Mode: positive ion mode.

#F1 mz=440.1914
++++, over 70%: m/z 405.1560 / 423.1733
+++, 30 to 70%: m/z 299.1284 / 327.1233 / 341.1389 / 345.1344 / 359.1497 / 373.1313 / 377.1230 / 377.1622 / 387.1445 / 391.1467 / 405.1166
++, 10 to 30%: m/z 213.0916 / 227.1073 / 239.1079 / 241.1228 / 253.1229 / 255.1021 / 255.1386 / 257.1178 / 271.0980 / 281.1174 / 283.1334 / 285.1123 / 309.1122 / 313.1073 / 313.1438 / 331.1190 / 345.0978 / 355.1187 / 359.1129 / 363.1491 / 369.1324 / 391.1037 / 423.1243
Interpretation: C21H30NO9+; most likely C21H26O9 as [M+NH4]+. No structure assigned. Retention time: 275 s.
Annotated peaks: 213.0916: C14H13O2+; 227.1073: C15H15O2+; 239.1079: C16H15O2+; 241.1228: C16H17O2+; 255.1386: C17H19O2+; 257.1178: C16H17O3+; 281.1174: C18H17O3+; 283.1334: C18H19O3+; 299.1284: C18H19O4+; 309.1122: C19H17O4+; 313.1073: C18H17O5+; 313.1438: C19H21O4+; 327.1233: C19H19O5+; 341.1389: C20H21O5+ (CH9NO4 lost); 345.0978: C18H17O7+ (C3H13NO2 lost); 345.1344: C19H21O6+ (C2H9NO3 lost); 355.1187: C20H19O6+ (CH11NO3 lost); 359.1129: C19H19O7+ (C2H11NO2 lost); 359.1497: C20H23O6+ (CH7NO3 lost); 377.1230: C19H21O8+ (C2H9NO lost); 387.1445: C21H23O7+ (2 H2O + NH3 lost); 405.1560: C21H25O8+ (H2O + NH3 lost)

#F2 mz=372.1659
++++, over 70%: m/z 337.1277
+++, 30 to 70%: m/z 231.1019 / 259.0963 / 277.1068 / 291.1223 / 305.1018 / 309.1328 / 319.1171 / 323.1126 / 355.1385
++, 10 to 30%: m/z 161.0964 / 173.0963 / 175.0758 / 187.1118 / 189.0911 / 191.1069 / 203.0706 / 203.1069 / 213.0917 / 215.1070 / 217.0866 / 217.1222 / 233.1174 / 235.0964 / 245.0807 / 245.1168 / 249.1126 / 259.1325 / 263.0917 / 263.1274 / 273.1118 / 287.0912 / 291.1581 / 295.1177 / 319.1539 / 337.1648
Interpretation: C17H26NO8+; most likely C17H22O8 as [M+NH4]+. No structure assigned. Retention time: 279 s.
Annotated peaks: 161.0964: C11H13O+; 173.0963: C12H13O+; 175.0758: C11H11O2+; 187.1118: C13H15O+; 189.0911: C12H13O2+; 191.1069: C12H15O2+; 203.0706: C12H11O3+; 203.1069: C13H15O2+; 213.0917: C14H13O2+; 215.1070: C14H15O2+; 217.1222: C14H17O2+; 231.1019: C14H15O3+; 233.1174: C14H17O3+; 235.0964: C13H15O4+; 245.0807: C14H13O4+; 245.1168: C15H17O3+; 249.1126: C14H17O4+; 259.0963: C15H15O4+; 259.1325: C16H19O3+; 263.0917: C14H15O5+; 263.1274: C15H19O4+; 273.1118: C16H17O4+ (CH9NO4 lost); 277.1068: C15H17O5+ (C2H9NO3 lost); 287.0912: C16H15O5+ (CH11NO3 lost); 291.1223: C16H19O5+ (CH7NO3 lost); 295.1177: C15H19O6+ (C2H7NO2 lost); 305.1018: C16H17O6+ (CH9NO2 lost); 309.1328: C16H21O6+ (CH5NO2 lost); 319.1171: C17H19O6+ (2 H2O + NH3 lost); 323.1126: C16H19O7+ (CH7NO lost); 337.1277: C17H21O7+ (H2O + NH3 lost); 355.1385: C17H23O8+ (NH3 lost)

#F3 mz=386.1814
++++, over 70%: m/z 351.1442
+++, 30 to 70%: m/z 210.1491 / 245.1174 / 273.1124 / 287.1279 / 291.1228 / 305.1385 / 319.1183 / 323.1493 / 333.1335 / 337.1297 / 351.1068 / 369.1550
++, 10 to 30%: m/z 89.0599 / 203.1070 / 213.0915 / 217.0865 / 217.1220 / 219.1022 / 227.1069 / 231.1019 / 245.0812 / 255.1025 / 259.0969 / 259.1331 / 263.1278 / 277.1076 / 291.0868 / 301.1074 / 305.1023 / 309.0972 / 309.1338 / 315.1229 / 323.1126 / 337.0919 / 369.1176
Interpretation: Ion formula C18H28NO8+; adduct and structure open. Retention time: 279 s.
Annotated peaks: 89.0599: C4H9O2+; 203.1070: C13H15O2+; 210.1491: C12H20NO2+; 217.1220: C14H17O2+; 219.1022: C13H15O3+; 227.1069: C15H15O2+; 245.1174: C15H17O3+; 255.1025: C16H15O3+; 259.0969: C15H15O4+; 259.1331: C16H19O3+; 263.1278: C15H19O4+; 273.1124: C16H17O4+; 277.1076: C15H17O5+; 287.1279: C17H19O4+ (CH9NO4 lost); 291.0868: C15H15O6+ (C3H13NO2 lost); 291.1228: C16H19O5+ (C2H9NO3 lost); 301.1074: C17H17O5+ (CH11NO3 lost); 305.1023: C16H17O6+ (C2H11NO2 lost); 305.1385: C17H21O5+ (CH7NO3 lost); 309.0972: C15H17O7+ (C3H11NO lost); 309.1338: C16H21O6+ (C2H7NO2 lost); 315.1229: C18H19O5+ (H9NO3 lost); 319.1183: C17H19O6+ (CH9NO2 lost); 323.1126: C16H19O7+ (C2H9NO lost); 323.1493: C17H23O6+ (CH5NO2 lost); 333.1335: C18H21O6+ (2 H2O + NH3 lost); 351.1442: C18H23O7+ (H2O + NH3 lost); 369.1550: C18H25O8+ (NH3 lost)

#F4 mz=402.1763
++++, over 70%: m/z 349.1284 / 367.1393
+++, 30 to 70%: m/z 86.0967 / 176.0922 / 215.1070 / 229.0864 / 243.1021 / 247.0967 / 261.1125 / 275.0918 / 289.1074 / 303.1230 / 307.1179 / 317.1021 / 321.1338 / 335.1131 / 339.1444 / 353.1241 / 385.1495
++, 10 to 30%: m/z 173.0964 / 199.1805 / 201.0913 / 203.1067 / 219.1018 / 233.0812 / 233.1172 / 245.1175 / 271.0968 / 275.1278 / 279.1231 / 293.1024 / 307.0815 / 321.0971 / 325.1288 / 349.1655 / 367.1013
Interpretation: Ion formula C18H28NO9+; adduct and structure open. Retention time: 277 s.
Annotated peaks: 173.0964: C12H13O+; 176.0922: C7H14NO4+; 201.0913: C13H13O2+; 203.1067: C13H15O2+; 215.1070: C14H15O2+; 219.1018: C13H15O3+; 233.1172: C14H17O3+; 243.1021: C15H15O3+; 245.1175: C15H17O3+; 261.1125: C15H17O4+; 271.0968: C16H15O4+; 275.0918: C15H15O5+; 275.1278: C16H19O4+; 279.1231: C15H19O5+; 289.1074: C16H17O5+; 293.1024: C15H17O6+; 303.1230: C17H19O5+ (CH9NO4 lost); 307.0815: C15H15O7+ (C3H13NO2 lost); 307.1179: C16H19O6+ (C2H9NO3 lost); 317.1021: C17H17O6+ (CH11NO3 lost); 321.0971: C16H17O7+ (C2H11NO2 lost); 321.1338: C17H21O6+ (CH7NO3 lost); 325.1288: C16H21O7+ (C2H7NO2 lost); 335.1131: C17H19O7+ (CH9NO2 lost); 339.1444: C17H23O7+ (CH5NO2 lost); 349.1284: C18H21O7+ (2 H2O + NH3 lost); 353.1241: C17H21O8+ (CH7NO lost); 367.1393: C18H23O8+ (H2O + NH3 lost); 385.1495: C18H25O9+ (NH3 lost)

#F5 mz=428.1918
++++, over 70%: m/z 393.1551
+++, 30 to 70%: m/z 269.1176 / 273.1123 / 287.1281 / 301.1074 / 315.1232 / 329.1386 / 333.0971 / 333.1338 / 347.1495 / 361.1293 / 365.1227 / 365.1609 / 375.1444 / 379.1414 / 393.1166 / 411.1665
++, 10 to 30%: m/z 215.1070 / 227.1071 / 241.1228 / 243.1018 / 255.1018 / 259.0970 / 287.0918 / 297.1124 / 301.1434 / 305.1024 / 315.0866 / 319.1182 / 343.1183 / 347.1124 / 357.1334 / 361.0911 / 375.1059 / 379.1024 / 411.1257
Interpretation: C20H30NO9+; most likely C20H26O9 as [M+NH4]+. No structure assigned. Retention time: 276 s.
Annotated peaks: 215.1070: C14H15O2+; 227.1071: C15H15O2+; 269.1176: C17H17O3+; 287.1281: C17H19O4+; 297.1124: C18H17O4+; 301.1074: C17H17O5+; 301.1434: C18H21O4+; 315.0866: C17H15O6+; 315.1232: C18H19O5+; 319.1182: C17H19O6+; 329.1386: C19H21O5+ (CH9NO4 lost); 333.0971: C17H17O7+ (C3H13NO2 lost); 333.1338: C18H21O6+ (C2H9NO3 lost); 343.1183: C19H19O6+ (CH11NO3 lost); 347.1124: C18H19O7+ (C2H11NO2 lost); 347.1495: C19H23O6+ (CH7NO3 lost); 357.1334: C20H21O6+ (H9NO3 lost); 361.1293: C19H21O7+ (CH9NO2 lost); 365.1227: C18H21O8+ (C2H9NO lost); 365.1609: C19H25O7+ (CH5NO2 lost); 375.1444: C20H23O7+ (2 H2O + NH3 lost); 393.1551: C20H25O8+ (H2O + NH3 lost); 411.1665: C20H27O9+ (NH3 lost)

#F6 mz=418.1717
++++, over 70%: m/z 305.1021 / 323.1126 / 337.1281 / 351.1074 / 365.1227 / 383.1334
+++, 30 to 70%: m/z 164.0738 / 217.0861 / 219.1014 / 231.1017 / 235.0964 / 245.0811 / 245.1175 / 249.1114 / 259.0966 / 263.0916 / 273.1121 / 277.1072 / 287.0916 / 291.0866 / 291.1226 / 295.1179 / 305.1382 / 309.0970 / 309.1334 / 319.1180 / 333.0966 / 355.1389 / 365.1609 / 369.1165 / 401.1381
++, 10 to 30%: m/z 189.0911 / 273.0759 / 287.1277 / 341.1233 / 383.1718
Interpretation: C18H28NO10+; most likely C18H24O10 as [M+NH4]+. No structure assigned. Retention time: 276 s.
Annotated peaks: 189.0911: C12H13O2+; 217.0861: C13H13O3+; 219.1014: C13H15O3+; 235.0964: C13H15O4+; 245.1175: C15H17O3+; 259.0966: C15H15O4+; 273.0759: C15H13O5+; 273.1121: C16H17O4+; 277.1072: C15H17O5+; 287.0916: C16H15O5+; 287.1277: C17H19O4+; 291.0866: C15H15O6+; 291.1226: C16H19O5+; 295.1179: C15H19O6+; 305.1021: C16H17O6+; 305.1382: C17H21O5+; 309.0970: C15H17O7+; 309.1334: C16H21O6+; 319.1180: C17H19O6+ (CH9NO4 lost); 323.1126: C16H19O7+ (C2H9NO3 lost); 333.0966: C17H17O7+ (CH11NO3 lost); 337.1281: C17H21O7+ (CH7NO3 lost); 341.1233: C16H21O8+ (C2H7NO2 lost); 351.1074: C17H19O8+ (CH9NO2 lost); 355.1389: C17H23O8+ (CH5NO2 lost); 365.1227: C18H21O8+ (2 H2O + NH3 lost); 383.1334: C18H23O9+ (H2O + NH3 lost)

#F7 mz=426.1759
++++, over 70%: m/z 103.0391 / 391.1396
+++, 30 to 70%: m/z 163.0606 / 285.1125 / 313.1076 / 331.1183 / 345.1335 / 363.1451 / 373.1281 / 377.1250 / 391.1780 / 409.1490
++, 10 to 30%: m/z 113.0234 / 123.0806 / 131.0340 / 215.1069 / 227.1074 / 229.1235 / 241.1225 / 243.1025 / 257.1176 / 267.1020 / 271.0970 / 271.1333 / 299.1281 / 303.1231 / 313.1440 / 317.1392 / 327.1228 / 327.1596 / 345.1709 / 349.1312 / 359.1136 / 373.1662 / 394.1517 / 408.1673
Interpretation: Ion formula C20H28NO9+; adduct and structure open. Retention time: 278 s.
Annotated peaks: 103.0391: C4H7O3+; 113.0234: C5H5O3+; 123.0806: C8H11O+; 131.0340: C5H7O4+; 163.0606: C6H11O5+; 215.1069: C14H15O2+; 227.1074: C15H15O2+; 229.1235: C15H17O2+; 241.1225: C16H17O2+; 243.1025: C15H15O3+; 257.1176: C16H17O3+; 267.1020: C17H15O3+; 271.1333: C17H19O3+; 285.1125: C17H17O4+; 299.1281: C18H19O4+; 303.1231: C17H19O5+; 313.1076: C18H17O5+; 313.1440: C19H21O4+; 317.1392: C18H21O5+; 327.1228: C19H19O5+ (CH9NO4 lost); 331.1183: C18H19O6+ (C2H9NO3 lost); 345.1335: C19H21O6+ (CH7NO3 lost); 359.1136: C19H19O7+ (CH9NO2 lost); 363.1451: C19H23O7+ (CH5NO2 lost); 373.1281: C20H21O7+ (2 H2O + NH3 lost); 391.1396: C20H23O8+ (H2O + NH3 lost); 409.1490: C20H25O9+ (NH3 lost)

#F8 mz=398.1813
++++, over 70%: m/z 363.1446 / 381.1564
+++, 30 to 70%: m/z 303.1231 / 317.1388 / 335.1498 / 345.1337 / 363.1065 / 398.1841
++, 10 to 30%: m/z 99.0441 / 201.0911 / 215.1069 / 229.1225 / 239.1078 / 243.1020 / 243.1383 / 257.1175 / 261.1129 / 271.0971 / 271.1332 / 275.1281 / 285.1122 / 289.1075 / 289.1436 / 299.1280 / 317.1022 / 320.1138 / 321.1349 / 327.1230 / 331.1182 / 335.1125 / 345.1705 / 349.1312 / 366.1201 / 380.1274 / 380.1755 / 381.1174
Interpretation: C19H28NO8+; most likely C19H24O8 as [M+NH4]+. No structure assigned. Retention time: 273 s.
Annotated peaks: 99.0441: C5H7O2+; 201.0911: C13H13O2+; 215.1069: C14H15O2+; 229.1225: C15H17O2+; 239.1078: C16H15O2+; 243.1383: C16H19O2+; 257.1175: C16H17O3+; 261.1129: C15H17O4+; 271.0971: C16H15O4+; 271.1332: C17H19O3+; 275.1281: C16H19O4+; 285.1122: C17H17O4+; 289.1075: C16H17O5+; 289.1436: C17H21O4+; 299.1280: C18H19O4+ (CH9NO4 lost); 303.1231: C17H19O5+ (C2H9NO3 lost); 317.1022: C17H17O6+ (C2H11NO2 lost); 317.1388: C18H21O5+ (CH7NO3 lost); 320.1138: C16H18NO6+ (C3H10O2 lost); 327.1230: C19H19O5+ (H9NO3 lost); 331.1182: C18H19O6+ (CH9NO2 lost); 335.1125: C17H19O7+ (C2H9NO lost); 335.1498: C18H23O6+ (CH5NO2 lost); 345.1337: C19H21O6+ (2 H2O + NH3 lost); 363.1446: C19H23O7+ (H2O + NH3 lost); 398.1841: C19H28NO8+ (precursor)

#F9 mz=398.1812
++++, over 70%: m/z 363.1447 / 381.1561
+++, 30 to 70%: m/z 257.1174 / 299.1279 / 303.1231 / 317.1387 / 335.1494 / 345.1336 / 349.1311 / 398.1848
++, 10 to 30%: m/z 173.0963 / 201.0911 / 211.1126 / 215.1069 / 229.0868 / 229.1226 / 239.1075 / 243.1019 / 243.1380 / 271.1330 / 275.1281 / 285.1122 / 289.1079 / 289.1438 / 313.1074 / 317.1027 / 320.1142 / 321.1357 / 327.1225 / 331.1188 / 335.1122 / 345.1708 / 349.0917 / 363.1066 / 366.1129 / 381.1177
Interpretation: C19H28NO8+; most likely C19H24O8 as [M+NH4]+. No structure assigned. Retention time: 280 s.
Annotated peaks: 173.0963: C12H13O+; 201.0911: C13H13O2+; 211.1126: C15H15O+; 215.1069: C14H15O2+; 229.1226: C15H17O2+; 239.1075: C16H15O2+; 243.1380: C16H19O2+; 257.1174: C16H17O3+; 271.1330: C17H19O3+; 275.1281: C16H19O4+; 285.1122: C17H17O4+; 289.1079: C16H17O5+; 289.1438: C17H21O4+; 299.1279: C18H19O4+ (CH9NO4 lost); 303.1231: C17H19O5+ (C2H9NO3 lost); 313.1074: C18H17O5+ (CH11NO3 lost); 317.1027: C17H17O6+ (C2H11NO2 lost); 317.1387: C18H21O5+ (CH7NO3 lost); 320.1142: C16H18NO6+ (C3H10O2 lost); 327.1225: C19H19O5+ (H9NO3 lost); 331.1188: C18H19O6+ (CH9NO2 lost); 335.1122: C17H19O7+ (C2H9NO lost); 335.1494: C18H23O6+ (CH5NO2 lost); 345.1336: C19H21O6+ (2 H2O + NH3 lost); 363.1447: C19H23O7+ (H2O + NH3 lost); 398.1848: C19H28NO8+ (precursor)

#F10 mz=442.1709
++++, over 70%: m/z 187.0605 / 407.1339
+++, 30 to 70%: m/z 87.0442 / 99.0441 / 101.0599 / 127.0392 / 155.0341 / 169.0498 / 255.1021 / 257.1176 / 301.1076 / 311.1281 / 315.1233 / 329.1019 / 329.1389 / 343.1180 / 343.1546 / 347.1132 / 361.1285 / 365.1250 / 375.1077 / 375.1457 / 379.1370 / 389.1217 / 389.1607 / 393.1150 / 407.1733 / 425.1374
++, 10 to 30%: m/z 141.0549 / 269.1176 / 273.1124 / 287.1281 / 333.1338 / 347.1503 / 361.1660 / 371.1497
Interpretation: C20H28NO10+; most likely C20H24O10 as [M+NH4]+. No structure assigned. Retention time: 279 s.
Annotated peaks: 87.0442: C4H7O2+; 99.0441: C5H7O2+; 101.0599: C5H9O2+; 127.0392: C6H7O3+; 141.0549: C7H9O3+; 155.0341: C7H7O4+; 169.0498: C8H9O4+; 187.0605: C8H11O5+; 257.1176: C16H17O3+; 269.1176: C17H17O3+; 273.1124: C16H17O4+; 287.1281: C17H19O4+; 301.1076: C17H17O5+; 311.1281: C19H19O4+; 315.1233: C18H19O5+; 329.1019: C18H17O6+; 329.1389: C19H21O5+; 333.1338: C18H21O6+; 343.1180: C19H19O6+ (CH9NO4 lost); 347.1132: C18H19O7+ (C2H9NO3 lost); 347.1503: C19H23O6+ (CH5NO4 lost); 361.1285: C19H21O7+ (CH7NO3 lost); 375.1077: C19H19O8+ (CH9NO2 lost); 407.1339: C20H23O9+ (H2O + NH3 lost)

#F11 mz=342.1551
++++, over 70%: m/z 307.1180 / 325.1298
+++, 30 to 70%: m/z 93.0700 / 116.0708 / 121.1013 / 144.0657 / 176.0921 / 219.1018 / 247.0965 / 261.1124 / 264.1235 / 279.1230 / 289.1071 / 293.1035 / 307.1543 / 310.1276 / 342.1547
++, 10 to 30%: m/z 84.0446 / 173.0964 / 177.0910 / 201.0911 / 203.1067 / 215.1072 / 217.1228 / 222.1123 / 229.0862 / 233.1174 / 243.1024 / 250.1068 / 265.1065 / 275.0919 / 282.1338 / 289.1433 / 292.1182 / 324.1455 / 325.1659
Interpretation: Ion formula C16H24NO7+; adduct and structure open. Retention time: 278 s.
Annotated peaks: 93.0700: C7H9+; 121.1013: C9H13+; 173.0964: C12H13O+; 176.0921: C7H14NO4+; 177.0910: C11H13O2+; 201.0911: C13H13O2+; 203.1067: C13H15O2+; 215.1072: C14H15O2+; 217.1228: C14H17O2+; 219.1018: C13H15O3+; 222.1123: C12H16NO3+; 229.0862: C14H13O3+; 233.1174: C14H17O3+; 243.1024: C15H15O3+ (CH9NO4 lost); 247.0965: C14H15O4+ (C2H9NO3 lost); 250.1068: C13H16NO4+ (C3H8O3 lost); 261.1124: C15H17O4+ (CH7NO3 lost); 264.1235: C14H18NO4+ (C2H6O3 lost); 265.1065: C14H17O5+ (C2H7NO2 lost); 275.0919: C15H15O5+ (CH9NO2 lost); 279.1230: C15H19O5+ (CH5NO2 lost); 282.1338: C14H20NO5+ (C2H4O2 lost); 289.1071: C16H17O5+ (2 H2O + NH3 lost); 292.1182: C15H18NO5+ (CH6O2 lost); 307.1180: C16H19O6+ (H2O + NH3 lost); 324.1455: C16H22NO6+ (H2O lost); 342.1547: C16H24NO7+ (precursor)

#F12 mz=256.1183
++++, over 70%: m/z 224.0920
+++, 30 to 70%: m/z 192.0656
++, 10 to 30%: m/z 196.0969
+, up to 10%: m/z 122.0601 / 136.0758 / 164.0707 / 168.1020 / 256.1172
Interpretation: Ion formula C12H18NO5+; adduct and structure open. Retention time: 277 s.
Annotated peaks: 136.0758: C8H10NO+; 164.0707: C9H10NO2+ (C3H8O3 lost); 192.0656: C10H10NO3+ (C2H8O2 lost); 196.0969: C10H14NO3+ (C2H4O2 lost); 224.0920: C11H14NO4+ (CH4O lost); 256.1172: C12H18NO5+ (precursor)

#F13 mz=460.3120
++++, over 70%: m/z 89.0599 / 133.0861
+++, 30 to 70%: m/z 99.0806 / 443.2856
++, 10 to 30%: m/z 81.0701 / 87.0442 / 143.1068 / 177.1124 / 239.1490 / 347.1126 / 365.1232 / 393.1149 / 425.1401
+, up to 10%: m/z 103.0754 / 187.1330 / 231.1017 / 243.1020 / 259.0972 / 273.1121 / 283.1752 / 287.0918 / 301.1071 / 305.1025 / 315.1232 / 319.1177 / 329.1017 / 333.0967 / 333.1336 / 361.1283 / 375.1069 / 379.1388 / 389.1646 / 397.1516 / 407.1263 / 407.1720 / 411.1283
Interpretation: C20H46NO10+; most likely C20H42O10 as [M+NH4]+. No structure assigned. Retention time: 281 s.
Annotated peaks: 81.0701: C6H9+; 87.0442: C4H7O2+; 89.0599: C4H9O2+; 99.0806: C6H11O+; 103.0754: C5H11O2+; 133.0861: C6H13O3+; 143.1068: C8H15O2+; 177.1124: C8H17O4+; 187.1330: C10H19O3+; 231.1017: C14H15O3+; 239.1490: C10H23O6+; 283.1752: C12H27O7+; 443.2856: C20H43O10+ (NH3 lost)

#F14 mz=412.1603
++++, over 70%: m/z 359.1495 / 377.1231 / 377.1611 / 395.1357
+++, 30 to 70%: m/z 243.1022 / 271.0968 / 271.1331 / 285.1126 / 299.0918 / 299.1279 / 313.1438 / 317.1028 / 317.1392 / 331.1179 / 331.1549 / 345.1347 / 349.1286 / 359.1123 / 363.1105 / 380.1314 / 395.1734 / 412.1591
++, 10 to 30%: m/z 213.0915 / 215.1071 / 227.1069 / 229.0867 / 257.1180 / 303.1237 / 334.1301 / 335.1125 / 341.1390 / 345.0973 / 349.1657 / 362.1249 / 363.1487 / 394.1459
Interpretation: Ion formula C19H26NO9+; adduct and structure open. Retention time: 275 s.
Annotated peaks: 213.0915: C14H13O2+; 215.1071: C14H15O2+; 227.1069: C15H15O2+; 229.0867: C14H13O3+; 243.1022: C15H15O3+; 257.1180: C16H17O3+; 271.0968: C16H15O4+; 271.1331: C17H19O3+; 285.1126: C17H17O4+; 299.0918: C17H15O5+; 299.1279: C18H19O4+; 303.1237: C17H19O5+; 317.1028: C17H17O6+ (C2H9NO3 lost); 317.1392: C18H21O5+ (CH5NO4 lost); 331.1179: C18H19O6+ (CH7NO3 lost); 335.1125: C17H19O7+ (C2H7NO2 lost); 345.0973: C18H17O7+ (CH9NO2 lost); 349.1286: C18H21O7+ (CH5NO2 lost); 359.1123: C19H19O7+ (2 H2O + NH3 lost); 362.1249: C18H20NO7+ (CH6O2 lost); 377.1231: C19H21O8+ (H2O + NH3 lost); 412.1591: C19H26NO9+ (precursor)

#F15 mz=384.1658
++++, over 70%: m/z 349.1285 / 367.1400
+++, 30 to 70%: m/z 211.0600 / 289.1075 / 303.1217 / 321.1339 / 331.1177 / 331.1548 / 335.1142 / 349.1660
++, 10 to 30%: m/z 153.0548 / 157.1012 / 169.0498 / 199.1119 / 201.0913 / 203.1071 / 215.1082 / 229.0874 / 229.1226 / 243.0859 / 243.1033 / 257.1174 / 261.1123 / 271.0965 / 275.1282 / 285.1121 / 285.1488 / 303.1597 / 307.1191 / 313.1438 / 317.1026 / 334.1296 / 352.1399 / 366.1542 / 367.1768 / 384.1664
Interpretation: Ion formula C18H26NO8+; adduct and structure open. Retention time: 281 s.
Annotated peaks: 153.0548: C8H9O3+; 157.1012: C12H13+; 169.0498: C8H9O4+; 199.1119: C14H15O+; 201.0913: C13H13O2+; 203.1071: C13H15O2+; 211.0600: C10H11O5+; 229.1226: C15H17O2+; 243.0859: C11H15O6+; 257.1174: C16H17O3+; 261.1123: C15H17O4+; 271.0965: C16H15O4+; 275.1282: C16H19O4+; 285.1121: C17H17O4+ (CH9NO4 lost); 289.1075: C16H17O5+ (C2H9NO3 lost); 317.1026: C17H17O6+ (CH9NO2 lost); 321.1339: C17H21O6+ (CH5NO2 lost); 331.1177: C18H19O6+ (2 H2O + NH3 lost); 334.1296: C17H20NO6+ (CH6O2 lost); 349.1285: C18H21O7+ (H2O + NH3 lost); 352.1399: C17H22NO7+ (CH4O lost); 366.1542: C18H24NO7+ (H2O lost); 367.1400: C18H23O8+ (NH3 lost); 384.1664: C18H26NO8+ (precursor)

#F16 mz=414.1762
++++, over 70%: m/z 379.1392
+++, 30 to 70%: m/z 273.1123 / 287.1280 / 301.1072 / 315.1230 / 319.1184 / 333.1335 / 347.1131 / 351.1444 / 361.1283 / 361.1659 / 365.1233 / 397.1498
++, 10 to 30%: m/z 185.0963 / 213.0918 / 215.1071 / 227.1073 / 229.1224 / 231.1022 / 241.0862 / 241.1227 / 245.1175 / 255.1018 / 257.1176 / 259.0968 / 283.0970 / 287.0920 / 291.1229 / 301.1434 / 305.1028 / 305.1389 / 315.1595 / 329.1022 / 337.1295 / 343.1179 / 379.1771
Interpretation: C19H28NO9+; most likely C19H24O9 as [M+NH4]+. No structure assigned. Retention time: 277 s.
Annotated peaks: 185.0963: C13H13O+; 213.0918: C14H13O2+; 215.1071: C14H15O2+; 227.1073: C15H15O2+; 229.1224: C15H17O2+; 231.1022: C14H15O3+; 241.1227: C16H17O2+; 245.1175: C15H17O3+; 255.1018: C16H15O3+; 257.1176: C16H17O3+; 273.1123: C16H17O4+; 283.0970: C17H15O4+; 287.0920: C16H15O5+; 287.1280: C17H19O4+; 291.1229: C16H19O5+; 301.1072: C17H17O5+; 301.1434: C18H21O4+; 305.1028: C16H17O6+; 305.1389: C17H21O5+; 315.1230: C18H19O5+ (CH9NO4 lost); 319.1184: C17H19O6+ (C2H9NO3 lost); 329.1022: C18H17O6+ (CH11NO3 lost); 333.1335: C18H21O6+ (CH7NO3 lost); 337.1295: C17H21O7+ (C2H7NO2 lost); 343.1179: C19H19O6+ (H9NO3 lost); 347.1131: C18H19O7+ (CH9NO2 lost); 351.1444: C18H23O7+ (CH5NO2 lost); 361.1283: C19H21O7+ (2 H2O + NH3 lost); 365.1233: C18H21O8+ (CH7NO lost); 379.1392: C19H23O8+ (H2O + NH3 lost); 397.1498: C19H25O9+ (NH3 lost)

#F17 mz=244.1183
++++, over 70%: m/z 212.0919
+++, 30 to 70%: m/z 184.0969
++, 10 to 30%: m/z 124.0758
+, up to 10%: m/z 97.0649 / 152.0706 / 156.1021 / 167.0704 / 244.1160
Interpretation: C11H18NO5+; most likely C11H17NO5 as [M+H]+. No structure assigned. Likely class: Carboxylic acids and derivatives. Retention time: 276 s.
Annotated peaks: 124.0758: C7H10NO+; 152.0706: C8H10NO2+ (C3H8O3 lost); 156.1021: C8H14NO2+ (C3H4O3 lost); 184.0969: C9H14NO3+ (C2H4O2 lost); 212.0919: C10H14NO4+ (CH4O lost); 244.1160: C11H18NO5+ (precursor)

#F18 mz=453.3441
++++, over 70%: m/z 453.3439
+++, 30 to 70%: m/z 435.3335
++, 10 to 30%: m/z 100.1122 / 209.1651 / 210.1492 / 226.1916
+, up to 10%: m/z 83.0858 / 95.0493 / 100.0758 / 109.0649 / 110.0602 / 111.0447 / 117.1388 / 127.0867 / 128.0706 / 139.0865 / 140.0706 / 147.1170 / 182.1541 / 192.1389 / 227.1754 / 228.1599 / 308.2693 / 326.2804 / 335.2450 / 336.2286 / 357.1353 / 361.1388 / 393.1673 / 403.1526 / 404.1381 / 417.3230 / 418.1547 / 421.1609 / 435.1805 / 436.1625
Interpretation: Ion formula C24H45N4O4+; adduct and structure open. Retention time: 273 s.
Annotated peaks: 83.0858: C6H11+; 100.1122: C6H14N+; 111.0447: C6H7O2+; 127.0867: C6H11N2O+; 128.0706: C6H10NO2+; 139.0865: C7H11N2O+; 182.1541: C11H20NO+; 209.1651: C12H21N2O+; 210.1492: C12H20NO2+; 226.1916: C12H24N3O+; 227.1754: C12H23N2O2+; 228.1599: C12H22NO3+; 326.2804: C18H36N3O2+; 336.2286: C18H30N3O3+; 417.3230: C24H41N4O2+ (2 H2O lost); 435.3335: C24H43N4O3+ (H2O lost); 453.3439: C24H45N4O4+ (precursor)

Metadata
Source given for the study: Ocean Environmental Samples
MS platform: Q Exactive
Study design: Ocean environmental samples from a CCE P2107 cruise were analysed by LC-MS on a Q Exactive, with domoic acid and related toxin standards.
Setting: ocean, CCE P2107 cruise
Method: Q Exactive
Project: 220420 CCEP2107JA EnvMetabOrbi
